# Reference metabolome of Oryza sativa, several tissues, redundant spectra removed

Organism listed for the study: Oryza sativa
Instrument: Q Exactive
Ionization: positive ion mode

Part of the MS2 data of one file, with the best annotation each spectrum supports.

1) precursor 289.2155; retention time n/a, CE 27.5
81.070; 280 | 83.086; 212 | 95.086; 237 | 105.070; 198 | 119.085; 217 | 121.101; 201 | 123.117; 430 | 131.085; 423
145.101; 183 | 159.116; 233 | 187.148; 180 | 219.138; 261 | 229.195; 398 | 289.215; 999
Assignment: The ion is C19H29O2+.
Peak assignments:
  289.215 = precursor
  229.195 = C17H25+
  219.138 = C14H19O2+
  187.148 = C14H19+
  159.116 = C12H15+
  145.101 = C11H13+
  131.085 = C10H11+
  123.117 = C9H15+
  121.101 = C9H13+
  119.085 = C9H11+
  105.070 = C8H9+
  95.086 = C7H11+
  83.086 = C6H11+
  81.070 = C6H9+

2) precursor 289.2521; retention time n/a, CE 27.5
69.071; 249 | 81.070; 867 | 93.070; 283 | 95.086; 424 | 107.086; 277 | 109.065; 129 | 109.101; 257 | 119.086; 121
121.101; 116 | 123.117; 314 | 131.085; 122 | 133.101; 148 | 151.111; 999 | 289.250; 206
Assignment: The ion is C20H33O+.
Peak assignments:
  289.250 = precursor
  151.111 = C10H15O+
  133.101 = C10H13+
  131.085 = C10H11+
  123.117 = C9H15+
  121.101 = C9H13+
  119.086 = C9H11+
  109.101 = C8H13+
  109.065 = C7H9O+
  107.086 = C8H11+
  95.086 = C7H11+
  93.070 = C7H9+
  81.070 = C6H9+
  69.071 = C5H9+

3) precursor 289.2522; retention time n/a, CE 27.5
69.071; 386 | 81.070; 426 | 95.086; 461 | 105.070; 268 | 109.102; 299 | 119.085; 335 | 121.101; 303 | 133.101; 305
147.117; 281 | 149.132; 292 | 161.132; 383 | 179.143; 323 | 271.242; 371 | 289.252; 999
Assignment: The ion is C20H33O+.
Peak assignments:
  289.252 = precursor
  271.242 = C20H31+
  179.143 = C12H19O+
  161.132 = C12H17+
  149.132 = C11H17+
  147.117 = C11H15+
  133.101 = C10H13+
  121.101 = C9H13+
  119.085 = C9H11+
  109.102 = C8H13+
  105.070 = C8H9+
  95.086 = C7H11+
  81.070 = C6H9+
  69.071 = C5H9+

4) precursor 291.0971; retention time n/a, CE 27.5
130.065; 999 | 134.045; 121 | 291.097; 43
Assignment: Putatively Indole-3-acetyl-L-aspartic acid (C14H14N2O5, [M+H]+): O=C(O)CC(NC(=O)Cc1c[nH]c2ccccc12)C(=O)O.
Peak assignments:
  291.097 = precursor
  134.045 = C4H8NO4+ from *NC(CC(=O)O)C(=O)O
  130.065 = C9H8N+ indolylmethyl (quinolinium)

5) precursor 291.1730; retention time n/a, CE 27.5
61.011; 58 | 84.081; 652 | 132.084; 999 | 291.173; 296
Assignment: Likely formula C13H26N2O3S ([M+H]+, ion C13H27N2O3S+).
Peak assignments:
  291.173 = precursor
  132.084 = C6H14NS+
  84.081 = C5H10N+
  61.011 = C2H5S+

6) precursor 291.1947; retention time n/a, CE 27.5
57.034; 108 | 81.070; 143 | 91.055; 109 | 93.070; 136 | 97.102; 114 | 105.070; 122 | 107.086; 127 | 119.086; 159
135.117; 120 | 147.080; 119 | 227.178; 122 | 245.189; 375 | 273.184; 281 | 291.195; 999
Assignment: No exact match. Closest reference: FA 18:2;O3 ([M+H-2H2O]+ 293.2111), shifted by -2.0157 (-H2). That gives C18H27O3+. Treat the relationship as a lead only.
Peak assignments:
  291.195 = precursor
  273.184 = C18H25O2+
  245.189 = C17H25O+
  147.080 = C10H11O+
  135.117 = C10H15+
  119.086 = C9H11+
  107.086 = C8H11+
  105.070 = C8H9+
  97.102 = C7H13+
  93.070 = C7H9+
  91.055 = C7H7+
  81.070 = C6H9+

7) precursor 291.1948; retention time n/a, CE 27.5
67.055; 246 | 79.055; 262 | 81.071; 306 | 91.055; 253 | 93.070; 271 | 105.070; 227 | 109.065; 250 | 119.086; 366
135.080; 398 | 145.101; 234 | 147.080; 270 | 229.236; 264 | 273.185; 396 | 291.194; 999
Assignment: The ion is C18H27O3+.
Peak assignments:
  291.194 = precursor
  273.185 = C18H25O2+
  147.080 = C10H11O+
  145.101 = C11H13+
  135.080 = C9H11O+
  119.086 = C9H11+
  109.065 = C7H9O+
  105.070 = C8H9+
  93.070 = C7H9+
  91.055 = C7H7+
  81.071 = C6H9+
  79.055 = C6H7+
  67.055 = C5H7+

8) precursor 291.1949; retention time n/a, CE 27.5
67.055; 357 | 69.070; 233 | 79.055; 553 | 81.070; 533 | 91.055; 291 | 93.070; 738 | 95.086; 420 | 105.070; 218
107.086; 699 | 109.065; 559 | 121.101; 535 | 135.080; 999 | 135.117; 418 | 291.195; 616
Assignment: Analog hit: FA 18:3;O | [M+H-H2O]+ | delta +13.9793 | +O -H2. Ion formula C18H27O3+. Suggests CH2 oxidized to a carbonyl. The link is tentative.
Peak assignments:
  291.195 = precursor
  135.117 = C10H15+
  135.080 = C9H11O+
  121.101 = C9H13+
  109.065 = C7H9O+
  107.086 = C8H11+
  105.070 = C8H9+
  95.086 = C7H11+
  93.070 = C7H9+
  91.055 = C7H7+
  81.070 = C6H9+
  79.055 = C6H7+
  69.070 = C5H9+
  67.055 = C5H7+

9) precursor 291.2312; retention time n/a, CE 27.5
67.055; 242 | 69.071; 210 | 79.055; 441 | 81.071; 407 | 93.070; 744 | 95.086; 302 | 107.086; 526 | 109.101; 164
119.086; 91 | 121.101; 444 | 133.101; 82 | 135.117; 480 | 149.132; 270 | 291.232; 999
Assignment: The ion is C19H31O2+.
Peak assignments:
  291.232 = precursor
  149.132 = C11H17+
  135.117 = C10H15+
  133.101 = C10H13+
  121.101 = C9H13+
  119.086 = C9H11+
  109.101 = C8H13+
  107.086 = C8H11+
  95.086 = C7H11+
  93.070 = C7H9+
  81.071 = C6H9+
  79.055 = C6H7+
  69.071 = C5H9+
  67.055 = C5H7+

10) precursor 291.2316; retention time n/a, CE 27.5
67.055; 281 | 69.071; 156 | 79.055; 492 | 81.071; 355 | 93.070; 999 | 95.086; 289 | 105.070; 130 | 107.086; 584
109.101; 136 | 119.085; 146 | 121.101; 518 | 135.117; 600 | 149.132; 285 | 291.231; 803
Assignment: The ion is C19H31O2+.
Peak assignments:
  291.231 = precursor
  149.132 = C11H17+
  135.117 = C10H15+
  121.101 = C9H13+
  119.085 = C9H11+
  109.101 = C8H13+
  107.086 = C8H11+
  105.070 = C8H9+
  95.086 = C7H11+
  93.070 = C7H9+
  81.071 = C6H9+
  79.055 = C6H7+
  69.071 = C5H9+
  67.055 = C5H7+

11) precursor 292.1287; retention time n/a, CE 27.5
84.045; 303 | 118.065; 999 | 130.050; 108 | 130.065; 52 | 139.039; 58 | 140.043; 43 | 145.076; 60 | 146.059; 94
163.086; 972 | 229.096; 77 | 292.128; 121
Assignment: Likely formula C14H17N3O4 ([M+H]+, ion C14H18N3O4+). Likely class: Carboxylic acids and derivatives.
Candidates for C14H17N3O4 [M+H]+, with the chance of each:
  NC(CCC(=O)NC1Cc2ccccc2NC1=O)C(=O)O (in silico), p=17%
  NC(=O)CCC(NC(=O)C1CNc2ccccc21)C(=O)O, p=3%
  none of these, p=80%
Peak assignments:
  292.128 = precursor
  229.096 = C13H13N2O2+
  163.086 = C9H11N2O+
  146.059 = C9H8NO+
  145.076 = C9H9N2+
  139.039 = C7H7O3+
  130.065 = C9H8N+
  130.050 = C5H8NO3+
  118.065 = C8H8N+
  84.045 = C4H6NO+

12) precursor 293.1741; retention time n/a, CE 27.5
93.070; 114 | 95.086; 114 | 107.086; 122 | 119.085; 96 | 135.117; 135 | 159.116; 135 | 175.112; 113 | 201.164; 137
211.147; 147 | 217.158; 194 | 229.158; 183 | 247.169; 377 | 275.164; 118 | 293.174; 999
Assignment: The ion is C17H25O4+.
Peak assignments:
  293.174 = precursor
  275.164 = C17H23O3+
  247.169 = C16H23O2+
  217.158 = C15H21O+
  201.164 = C15H21+
  175.112 = C12H15O+
  159.116 = C12H15+
  135.117 = C10H15+
  119.085 = C9H11+
  107.086 = C8H11+
  95.086 = C7H11+
  93.070 = C7H9+

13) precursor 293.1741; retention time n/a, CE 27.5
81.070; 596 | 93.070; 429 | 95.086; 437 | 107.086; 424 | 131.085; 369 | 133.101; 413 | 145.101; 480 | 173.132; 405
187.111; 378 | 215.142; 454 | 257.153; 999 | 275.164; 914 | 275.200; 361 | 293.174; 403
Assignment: Likely formula C17H24O4 ([M+H]+, ion C17H25O4+).
Peak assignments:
  293.174 = precursor
  275.164 = C17H23O3+
  257.153 = C17H21O2+
  215.142 = C15H19O+
  187.111 = C13H15O+
  173.132 = C13H17+
  145.101 = C11H13+
  133.101 = C10H13+
  131.085 = C10H11+
  107.086 = C8H11+
  95.086 = C7H11+
  93.070 = C7H9+
  81.070 = C6H9+

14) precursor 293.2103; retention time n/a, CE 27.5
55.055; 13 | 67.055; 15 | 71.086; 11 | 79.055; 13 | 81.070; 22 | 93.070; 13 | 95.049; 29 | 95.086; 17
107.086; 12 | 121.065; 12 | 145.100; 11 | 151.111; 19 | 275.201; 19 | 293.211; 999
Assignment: The ion is C18H29O3+. Likely class: Fatty Acyls.
Peak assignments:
  293.211 = precursor
  275.201 = C18H27O2+
  151.111 = C10H15O+
  121.065 = C8H9O+
  107.086 = C8H11+
  95.086 = C7H11+
  95.049 = C6H7O+
  93.070 = C7H9+
  81.070 = C6H9+
  79.055 = C6H7+
  71.086 = C5H11+
  67.055 = C5H7+
  55.055 = C4H7+

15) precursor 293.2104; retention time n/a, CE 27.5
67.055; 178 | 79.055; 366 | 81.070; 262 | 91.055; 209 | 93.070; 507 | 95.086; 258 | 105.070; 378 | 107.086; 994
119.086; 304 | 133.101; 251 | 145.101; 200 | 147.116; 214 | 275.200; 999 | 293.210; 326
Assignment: Likely formula C18H28O3 ([M+H]+, ion C18H29O3+).
Peak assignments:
  293.210 = precursor
  275.200 = C18H27O2+
  147.116 = C11H15+
  145.101 = C11H13+
  133.101 = C10H13+
  119.086 = C9H11+
  107.086 = C8H11+
  105.070 = C8H9+
  95.086 = C7H11+
  93.070 = C7H9+
  91.055 = C7H7+
  81.070 = C6H9+
  79.055 = C6H7+
  67.055 = C5H7+

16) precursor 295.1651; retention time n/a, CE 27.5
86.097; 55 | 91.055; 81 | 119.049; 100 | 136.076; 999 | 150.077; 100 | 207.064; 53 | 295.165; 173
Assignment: [M+H]+ of C15H22N2O4: H-Tyr-Leu-OH, CC(C)CC(NC(=O)C(N)Cc1ccc(O)cc1)C(=O)O, or an isomer much like it. Likely class: Carboxylic acids and derivatives.
Candidates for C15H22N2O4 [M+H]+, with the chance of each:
  H-Tyr-Leu-OH, CC(C)CC(NC(=O)C(N)Cc1ccc(O)cc1)C(=O)O, p=39%
  H-Tyr-Ile-OH, CCC(C)C(NC(=O)C(N)Cc1ccc(O)cc1)C(=O)O, p=9%
  none of these, p=52%
Peak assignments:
  295.165 = precursor
  136.076 = C8H10NO+
  119.049 = C8H7O+
  91.055 = C7H7+
  86.097 = C5H12N+

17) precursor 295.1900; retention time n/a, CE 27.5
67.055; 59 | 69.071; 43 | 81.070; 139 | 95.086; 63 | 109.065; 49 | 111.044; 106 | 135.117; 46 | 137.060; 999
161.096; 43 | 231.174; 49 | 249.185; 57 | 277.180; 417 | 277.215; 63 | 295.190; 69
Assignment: Likely formula C17H26O4 ([M+H]+, ion C17H27O4+).
Peak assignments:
  295.190 = precursor
  277.180 = C17H25O3+
  249.185 = C16H25O2+
  231.174 = C16H23O+
  161.096 = C11H13O+
  137.060 = C8H9O2+
  135.117 = C10H15+
  111.044 = C6H7O2+
  109.065 = C7H9O+
  95.086 = C7H11+
  81.070 = C6H9+
  69.071 = C5H9+
  67.055 = C5H7+

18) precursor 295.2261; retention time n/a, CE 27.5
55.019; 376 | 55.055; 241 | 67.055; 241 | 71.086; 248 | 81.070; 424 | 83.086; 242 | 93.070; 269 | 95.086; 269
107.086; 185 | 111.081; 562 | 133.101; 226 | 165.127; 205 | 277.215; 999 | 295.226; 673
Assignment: The ion is C18H31O3+.
Peak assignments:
  295.226 = precursor
  277.215 = C18H29O2+
  165.127 = C11H17O+
  133.101 = C10H13+
  111.081 = C7H11O+
  107.086 = C8H11+
  95.086 = C7H11+
  93.070 = C7H9+
  83.086 = C6H11+
  81.070 = C6H9+
  71.086 = C5H11+
  67.055 = C5H7+
  55.055 = C4H7+
  55.019 = C3H3O+

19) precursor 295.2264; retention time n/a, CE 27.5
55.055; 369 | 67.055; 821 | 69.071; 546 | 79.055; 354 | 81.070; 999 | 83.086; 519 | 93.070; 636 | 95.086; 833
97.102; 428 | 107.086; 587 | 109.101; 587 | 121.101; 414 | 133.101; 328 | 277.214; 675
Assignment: The ion is C18H31O3+.
Peak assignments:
  133.101 = C10H13+
  121.101 = C9H13+
  109.101 = C8H13+
  107.086 = C8H11+
  97.102 = C7H13+
  95.086 = C7H11+
  93.070 = C7H9+
  83.086 = C6H11+
  81.070 = C6H9+
  79.055 = C6H7+
  69.071 = C5H9+
  67.055 = C5H7+
  55.055 = C4H7+

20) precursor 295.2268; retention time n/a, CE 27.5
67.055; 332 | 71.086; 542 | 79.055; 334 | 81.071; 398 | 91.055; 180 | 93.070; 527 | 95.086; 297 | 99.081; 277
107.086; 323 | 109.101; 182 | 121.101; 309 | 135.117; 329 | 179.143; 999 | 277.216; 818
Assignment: [M+H]+ of FA 18:3;O, C18H30O3; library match, given at the level the spectrum supports.
Peak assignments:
  277.216 = C18H29O2+
  179.143 = C12H19O+
  135.117 = C10H15+
  121.101 = C9H13+
  109.101 = C8H13+
  107.086 = C8H11+
  99.081 = C6H11O+
  95.086 = C7H11+
  93.070 = C7H9+
  91.055 = C7H7+
  81.071 = C6H9+
  79.055 = C6H7+
  71.086 = C5H11+
  67.055 = C5H7+
